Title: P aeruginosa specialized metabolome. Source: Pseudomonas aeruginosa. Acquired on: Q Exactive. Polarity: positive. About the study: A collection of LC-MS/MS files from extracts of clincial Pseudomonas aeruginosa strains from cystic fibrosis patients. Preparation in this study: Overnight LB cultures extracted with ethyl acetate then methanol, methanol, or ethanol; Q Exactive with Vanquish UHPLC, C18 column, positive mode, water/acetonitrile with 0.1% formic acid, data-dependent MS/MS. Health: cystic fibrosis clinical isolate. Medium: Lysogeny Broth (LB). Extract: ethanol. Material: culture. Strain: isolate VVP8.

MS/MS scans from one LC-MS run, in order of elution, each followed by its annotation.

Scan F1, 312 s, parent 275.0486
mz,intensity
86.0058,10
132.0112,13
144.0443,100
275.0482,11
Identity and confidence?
Ion C13H11N2O3S+, likely [M+H]+ of C13H10N2O3S; structure open.
Peak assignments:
275.0482: C13H11N2O3S+ precursor
144.0443: C9H6NO+
132.0112: C4H6NO2S+
86.0058: C3H4NS+
Chance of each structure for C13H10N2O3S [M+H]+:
Indolokine A4, O=C(C1=NC(C(=O)O)CS1)c1c[nH]c2ccccc12: 49%
not listed: 51%

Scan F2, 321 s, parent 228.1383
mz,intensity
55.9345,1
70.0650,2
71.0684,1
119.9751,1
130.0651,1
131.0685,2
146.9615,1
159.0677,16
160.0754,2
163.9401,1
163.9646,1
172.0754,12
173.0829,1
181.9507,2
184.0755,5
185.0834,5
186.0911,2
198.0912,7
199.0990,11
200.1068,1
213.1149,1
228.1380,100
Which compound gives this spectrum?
Ion formula C15H18NO+; adduct and structure open.
Peak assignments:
228.1380: C15H18NO+ precursor
200.1068: C13H14NO+
199.0990: C13H13NO+•
198.0912: C13H12NO+
186.0911: C12H12NO+
185.0834: C12H11NO+•
184.0755: C12H10NO+
172.0754: C11H10NO+
160.0754: C10H10NO+
159.0677: C10H9NO+•
130.0651: C9H8N+
70.0650: C4H8N+

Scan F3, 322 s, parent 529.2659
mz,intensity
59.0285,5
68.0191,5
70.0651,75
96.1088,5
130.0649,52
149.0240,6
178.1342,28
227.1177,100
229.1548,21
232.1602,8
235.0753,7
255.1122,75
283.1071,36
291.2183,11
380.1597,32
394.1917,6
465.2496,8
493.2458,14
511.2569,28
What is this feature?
Ion formula C27H37N4O7+; adduct and structure open. This ion alone may not settle the call.
Peak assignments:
465.2496: C26H33N4O4+
394.1917: C26H24N3O+
380.1597: C21H22N3O4+
291.2183: C16H27N4O+
283.1071: C16H15N2O3+
255.1122: C15H15N2O2+
235.0753: C16H11O2+
229.1548: C11H21N2O3+
227.1177: C14H15N2O+
178.1342: C10H16N3+
149.0240: C8H5O3+
130.0649: C9H8N+
70.0651: C4H8N+

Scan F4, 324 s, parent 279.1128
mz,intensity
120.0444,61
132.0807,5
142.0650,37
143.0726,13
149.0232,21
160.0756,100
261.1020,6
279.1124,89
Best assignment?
Ion C17H15N2O2+, likely [M+H]+ of C17H14N2O2; structure open.
Peak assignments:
279.1124: C17H15N2O2+ precursor
261.1020: C17H13N2O+
160.0756: C10H10NO+
143.0726: C10H9N+•
142.0650: C10H8N+
132.0807: C9H10N+
120.0444: C7H6NO+

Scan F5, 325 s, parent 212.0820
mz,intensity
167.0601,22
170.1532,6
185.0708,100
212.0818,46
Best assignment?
Ion C12H10N3O+, likely [M+H]+ of C12H9N3O; structure open.
Peak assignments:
212.0818: C12H10N3O+ precursor
185.0708: C11H9N2O+
167.0601: C11H7N2+
Chance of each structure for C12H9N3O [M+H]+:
9H-Pyrido[3,4-b]indole-1-carboxamide, NC(=O)c1nccc2c1[nH]c1ccccc12: 25%
9H-pyrido[3,4-b]indole-3-carboxamide, NC(=O)c1cc2c(cn1)[nH]c1ccccc12: 12%
not listed: 63%

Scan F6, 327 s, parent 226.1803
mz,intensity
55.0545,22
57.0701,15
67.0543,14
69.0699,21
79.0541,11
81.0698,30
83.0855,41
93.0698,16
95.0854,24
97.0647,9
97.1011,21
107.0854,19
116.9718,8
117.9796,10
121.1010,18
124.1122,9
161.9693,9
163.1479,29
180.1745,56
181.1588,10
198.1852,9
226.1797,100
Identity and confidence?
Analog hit: FA 13:1;O2 | [M+H-H2O]+ | delta -0.9840 | +HN -O. (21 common, 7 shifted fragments) That gives C13H24NO2+. Suggests O replaced by NH (such as acid to amide). The link is tentative.
Peak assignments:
226.1797: C13H24NO2+ precursor
181.1588: C12H21O+
180.1745: C12H22N+
163.1479: C12H19+
124.1122: C8H14N+
121.1010: C9H13+
107.0854: C8H11+
97.1011: C7H13+
97.0647: C6H9O+
95.0854: C7H11+
93.0698: C7H9+
83.0855: C6H11+
81.0698: C6H9+
79.0541: C6H7+
69.0699: C5H9+
67.0543: C5H7+
57.0701: C4H9+
55.0545: C4H7+

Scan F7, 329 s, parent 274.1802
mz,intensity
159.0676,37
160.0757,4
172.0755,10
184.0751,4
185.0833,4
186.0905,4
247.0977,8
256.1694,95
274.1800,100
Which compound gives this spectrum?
Ion C17H24NO2+, likely [M+H]+ of C17H23NO2; structure open.
Peak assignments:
274.1800: C17H24NO2+ precursor
256.1694: C17H22NO+
186.0905: C12H12NO+
172.0755: C11H10NO+
160.0757: C10H10NO+
159.0676: C10H9NO+•

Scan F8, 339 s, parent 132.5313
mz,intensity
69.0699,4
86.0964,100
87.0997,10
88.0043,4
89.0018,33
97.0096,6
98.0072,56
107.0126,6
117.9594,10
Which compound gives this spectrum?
No annotation.

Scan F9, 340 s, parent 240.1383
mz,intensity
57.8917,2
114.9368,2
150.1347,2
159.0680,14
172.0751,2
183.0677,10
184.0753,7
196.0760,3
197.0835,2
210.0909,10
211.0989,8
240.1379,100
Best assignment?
Best formula C16H17NO as [M+H]+; not identified further.
Peak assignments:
240.1379: C16H18NO+ precursor
211.0989: C14H13NO+•
210.0909: C14H12NO+
197.0835: C13H11NO+•
196.0760: C13H10NO+
184.0753: C12H10NO+
183.0677: C12H9NO+•
172.0751: C11H10NO+
159.0680: C10H9NO+•

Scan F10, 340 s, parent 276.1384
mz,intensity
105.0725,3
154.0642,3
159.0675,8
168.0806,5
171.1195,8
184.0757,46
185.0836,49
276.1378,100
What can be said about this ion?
Best formula C19H17NO as [M+H]+; not identified further.
Peak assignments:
276.1378: C19H18NO+ precursor
185.0836: C12H11NO+•
184.0757: C12H10NO+
168.0806: C12H10N+
159.0675: C10H9NO+•
154.0642: C11H8N+

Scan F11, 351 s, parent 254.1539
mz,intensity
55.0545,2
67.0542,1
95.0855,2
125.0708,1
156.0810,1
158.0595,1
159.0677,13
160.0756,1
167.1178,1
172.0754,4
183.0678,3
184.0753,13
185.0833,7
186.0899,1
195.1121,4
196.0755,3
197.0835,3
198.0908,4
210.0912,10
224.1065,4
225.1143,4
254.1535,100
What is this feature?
Ion C17H20NO+; neutral C17H19NO, RDBE 9; structure open.
Peak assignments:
254.1535: C17H20NO+ precursor
225.1143: C15H15NO+•
224.1065: C15H14NO+
210.0912: C14H12NO+
198.0908: C13H12NO+
197.0835: C13H11NO+•
196.0755: C13H10NO+
185.0833: C12H11NO+•
184.0753: C12H10NO+
183.0678: C12H9NO+•
172.0754: C11H10NO+
160.0756: C10H10NO+
159.0677: C10H9NO+•
158.0595: C10H8NO+
156.0810: C11H10N+
95.0855: C7H11+
67.0542: C5H7+
55.0545: C4H7+

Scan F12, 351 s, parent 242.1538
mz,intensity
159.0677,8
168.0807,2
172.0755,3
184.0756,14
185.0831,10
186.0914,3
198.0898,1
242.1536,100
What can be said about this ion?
Level 4: C16H20NO+.
Peak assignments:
242.1536: C16H20NO+ precursor
186.0914: C12H12NO+
185.0831: C12H11NO+•
184.0756: C12H10NO+
172.0755: C11H10NO+
168.0807: C12H10N+
159.0677: C10H9NO+•

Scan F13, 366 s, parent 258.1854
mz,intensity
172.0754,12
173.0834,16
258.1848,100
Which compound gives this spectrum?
Ion C17H24NO+, likely [M+H]+ of C17H23NO; structure open. Class: Quinolines and derivatives.
Peak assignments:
258.1848: C17H24NO+ precursor
173.0834: C11H11NO+•
172.0754: C11H10NO+
Chance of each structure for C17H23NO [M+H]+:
2-n-octyl-4-hydroxyquinoline, CCCCCCCCc1cc(=O)c2ccccc2[nH]1: 28%
Schinifoline, CCCCCCCc1cc(=O)c2ccccc2n1C: 14%
2-(4-methylheptyl)-1H-quinolin-4-one, CCCC(C)CCCc1cc(=O)c2ccccc2[nH]1: 4%
not listed: 54%

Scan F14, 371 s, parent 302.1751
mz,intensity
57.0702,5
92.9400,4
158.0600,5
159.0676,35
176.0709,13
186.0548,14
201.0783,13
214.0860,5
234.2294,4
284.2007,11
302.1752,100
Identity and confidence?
Ion C18H24NO3+, likely [M+H]+ of C18H23NO3; structure open. Class: Quinolines and derivatives.
Peak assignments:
302.1752: C18H24NO3+ precursor
214.0860: C13H12NO2+
201.0783: C12H11NO2+•
186.0548: C11H8NO2+
176.0709: C10H10NO2+
159.0676: C10H9NO+•
158.0600: C10H8NO+
57.0702: C4H9+

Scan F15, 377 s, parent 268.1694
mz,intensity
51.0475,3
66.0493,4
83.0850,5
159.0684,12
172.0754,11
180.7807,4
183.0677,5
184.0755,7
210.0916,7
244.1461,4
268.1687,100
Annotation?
No confident match or formula.

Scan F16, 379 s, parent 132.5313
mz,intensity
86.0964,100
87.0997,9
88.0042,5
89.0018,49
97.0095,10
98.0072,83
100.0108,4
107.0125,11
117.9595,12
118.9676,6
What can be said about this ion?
Not annotated.

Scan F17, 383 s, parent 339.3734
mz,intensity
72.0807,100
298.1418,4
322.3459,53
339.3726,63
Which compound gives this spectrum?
Ion formula C22H47N2+; adduct and structure open.
Peak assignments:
339.3726: C22H47N2+ precursor
322.3459: C22H44N+
72.0807: C4H10N+

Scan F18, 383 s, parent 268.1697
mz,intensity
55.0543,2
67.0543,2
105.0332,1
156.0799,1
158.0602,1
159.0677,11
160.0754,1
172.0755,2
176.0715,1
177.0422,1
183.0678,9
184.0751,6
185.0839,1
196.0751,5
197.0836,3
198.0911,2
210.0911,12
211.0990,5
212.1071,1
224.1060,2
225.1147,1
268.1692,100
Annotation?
Formula C18H21NO ([M+H]+), rings plus double bonds: 9. No structure assigned.
Peak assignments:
268.1692: C18H22NO+ precursor
224.1060: C15H14NO+
212.1071: C14H14NO+
211.0990: C14H13NO+•
210.0911: C14H12NO+
198.0911: C13H12NO+
197.0836: C13H11NO+•
196.0751: C13H10NO+
184.0751: C12H10NO+
183.0678: C12H9NO+•
172.0755: C11H10NO+
160.0754: C10H10NO+
159.0677: C10H9NO+•
158.0602: C10H8NO+
156.0799: C11H10N+
105.0332: C7H5O+
67.0543: C5H7+
55.0543: C4H7+

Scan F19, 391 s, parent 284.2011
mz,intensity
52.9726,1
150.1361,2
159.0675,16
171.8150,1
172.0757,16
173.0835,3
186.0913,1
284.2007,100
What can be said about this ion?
Ion C19H26NO+, likely [M+H]+ of C19H25NO; structure open. Class: Quinolines and derivatives.
Peak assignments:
284.2007: C19H26NO+ precursor
186.0913: C12H12NO+
173.0835: C11H11NO+•
172.0757: C11H10NO+
159.0675: C10H9NO+•
Chance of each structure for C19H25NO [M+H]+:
CCCCCCCCC=Cc1cc(=O)c2ccccc2[nH]1 (in silico): 10%
not listed: 90%

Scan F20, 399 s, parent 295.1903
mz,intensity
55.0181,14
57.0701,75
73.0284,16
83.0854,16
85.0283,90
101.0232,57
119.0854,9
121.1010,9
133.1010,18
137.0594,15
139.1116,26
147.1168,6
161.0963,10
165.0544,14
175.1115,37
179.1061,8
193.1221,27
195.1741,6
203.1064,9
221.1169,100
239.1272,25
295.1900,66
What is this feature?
Ion C17H27O4+, likely [M+H]+ of C17H26O4; structure open.
Peak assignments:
295.1900: C17H27O4+ precursor
239.1272: C13H19O4+
221.1169: C13H17O3+
195.1741: C13H23O+
193.1221: C12H17O2+
179.1061: C11H15O2+
175.1115: C12H15O+
165.0544: C9H9O3+
161.0963: C11H13O+
147.1168: C11H15+
139.1116: C9H15O+
137.0594: C8H9O2+
133.1010: C10H13+
121.1010: C9H13+
119.0854: C9H11+
101.0232: C4H5O3+
85.0283: C4H5O2+
83.0854: C6H11+
73.0284: C3H5O2+
57.0701: C4H9+
55.0181: C3H3O+

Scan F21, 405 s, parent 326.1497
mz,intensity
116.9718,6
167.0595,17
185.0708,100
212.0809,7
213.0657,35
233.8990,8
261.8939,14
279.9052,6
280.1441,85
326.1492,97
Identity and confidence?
Ion C18H20N3O3+, likely [M+H]+ of C18H19N3O3; structure open.
Peak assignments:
326.1492: C18H20N3O3+ precursor
280.1441: C17H18N3O+
213.0657: C12H9N2O2+
212.0809: C12H10N3O+
185.0708: C11H9N2O+
167.0595: C11H7N2+
Chance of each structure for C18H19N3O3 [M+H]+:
CCC(C)C(NC(=O)c1cc2c(cn1)[nH]c1ccccc12)C(=O)O: 5%
CC(C)CC(NC(=O)c1nccc2c1[nH]c1ccccc12)C(=O)O (in silico): 4%
CC(C)CC(NC(=O)c1cc2c(cn1)[nH]c1ccccc12)C(=O)O: 3%
not listed: 88%

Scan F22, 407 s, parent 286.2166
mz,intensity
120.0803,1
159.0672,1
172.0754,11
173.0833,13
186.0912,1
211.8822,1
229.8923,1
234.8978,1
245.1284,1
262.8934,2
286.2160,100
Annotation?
Ion C19H28NO+, likely [M+H]+ of C19H27NO; structure open. Class: Quinolines and derivatives.
Peak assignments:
286.2160: C19H28NO+ precursor
186.0912: C12H12NO+
173.0833: C11H11NO+•
172.0754: C11H10NO+
120.0803: C8H10N+
Chance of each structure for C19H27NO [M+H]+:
2-Decyl-1H-quinolin-4-one, CCCCCCCCCCc1cc(=O)c2ccccc2[nH]1: 18%
2-methyl-3-nonyl-1H-quinolin-4-one, CCCCCCCCCc1c(C)[nH]c2ccccc2c1=O: 6%
not listed: 76%

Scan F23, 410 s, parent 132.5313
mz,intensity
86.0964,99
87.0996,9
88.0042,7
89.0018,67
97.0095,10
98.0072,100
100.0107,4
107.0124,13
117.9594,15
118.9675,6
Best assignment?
Unassigned.

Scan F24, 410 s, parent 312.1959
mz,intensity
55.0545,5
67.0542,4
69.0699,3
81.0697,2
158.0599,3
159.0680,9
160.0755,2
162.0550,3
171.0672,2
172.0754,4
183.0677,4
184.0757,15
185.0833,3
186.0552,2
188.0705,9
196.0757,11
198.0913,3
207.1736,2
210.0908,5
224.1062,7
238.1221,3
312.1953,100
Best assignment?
C20H26NO2+ fits the precursor and fragments; [M+H]+ of C20H25NO2. Structure not assigned.
Peak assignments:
312.1953: C20H26NO2+ precursor
238.1221: C16H16NO+
224.1062: C15H14NO+
210.0908: C14H12NO+
207.1736: C14H23O+
198.0913: C13H12NO+
196.0757: C13H10NO+
188.0705: C11H10NO2+
186.0552: C11H8NO2+
185.0833: C12H11NO+•
184.0757: C12H10NO+
183.0677: C12H9NO+•
172.0754: C11H10NO+
171.0672: C11H9NO+•
162.0550: C9H8NO2+
160.0755: C10H10NO+
159.0680: C10H9NO+•
158.0599: C10H8NO+
81.0697: C6H9+
69.0699: C5H9+
67.0542: C5H7+
55.0545: C4H7+

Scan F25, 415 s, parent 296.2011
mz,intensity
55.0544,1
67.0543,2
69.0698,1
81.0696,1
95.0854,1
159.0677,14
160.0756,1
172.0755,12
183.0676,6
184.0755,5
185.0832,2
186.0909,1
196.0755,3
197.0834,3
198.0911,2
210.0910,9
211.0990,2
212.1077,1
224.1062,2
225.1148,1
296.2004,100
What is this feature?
Precursor ion composition C20H26NO+; no structure assigned.
Peak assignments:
296.2004: C20H26NO+ precursor
224.1062: C15H14NO+
212.1077: C14H14NO+
211.0990: C14H13NO+•
210.0910: C14H12NO+
198.0911: C13H12NO+
197.0834: C13H11NO+•
196.0755: C13H10NO+
186.0909: C12H12NO+
185.0832: C12H11NO+•
184.0755: C12H10NO+
183.0676: C12H9NO+•
172.0755: C11H10NO+
160.0756: C10H10NO+
159.0677: C10H9NO+•
95.0854: C7H11+
81.0696: C6H9+
69.0698: C5H9+
67.0543: C5H7+
55.0544: C4H7+
